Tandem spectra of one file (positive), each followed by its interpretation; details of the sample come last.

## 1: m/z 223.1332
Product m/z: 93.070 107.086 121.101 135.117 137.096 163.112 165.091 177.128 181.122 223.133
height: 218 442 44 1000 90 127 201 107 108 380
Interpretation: C13H19O3+; most likely C13H18O3 as [M+H]+. No structure assigned. Estimated probability 0.81. Retention 438 s.
Annotated peaks: 223.133 C13H19O3+ precursor | 181.122 C11H17O2+ | 177.128 C12H17O+ | 165.091 C10H13O2+ | 163.112 C11H15O+ | 137.096 C9H13O+ | 135.117 C10H15+ | 121.101 C9H13+ | 107.086 C8H11+ | 93.070 C7H9+

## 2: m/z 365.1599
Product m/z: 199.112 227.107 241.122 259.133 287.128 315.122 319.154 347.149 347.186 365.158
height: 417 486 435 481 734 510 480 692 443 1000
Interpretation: Composition C19H25O7+; not identified further. Estimated probability 1.00. Retention 438 s.
Annotated peaks: 365.158 C19H25O7+ precursor | 347.149 C19H23O6+ | 319.154 C18H23O5+ | 315.122 C18H19O5+ | 287.128 C17H19O4+ | 259.133 C16H19O3+ | 241.122 C16H17O2+ | 227.107 C15H15O2+ | 199.112 C14H15O+

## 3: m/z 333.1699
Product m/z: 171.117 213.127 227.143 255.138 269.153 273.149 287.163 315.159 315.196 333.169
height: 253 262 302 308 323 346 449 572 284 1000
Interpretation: Composition C19H25O5+; not identified further. Estimated probability 1.00. Retention 441 s.
Annotated peaks: 333.169 C19H25O5+ precursor | 315.159 C19H23O4+ | 287.163 C18H23O3+ | 273.149 C17H21O3+ | 269.153 C18H21O2+ | 255.138 C17H19O2+ | 227.143 C16H19O+ | 213.127 C15H17O+ | 171.117 C13H15+

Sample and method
Source given for the study: environmental samples
Acquired on: Q Exactive
Method: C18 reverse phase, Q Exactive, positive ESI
Extract: solid phase extraction (PPL), methanol
Material: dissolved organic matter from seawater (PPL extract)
Project: Lab ETNP 2017 and 2018
Tags: DOM, marine metabolomes
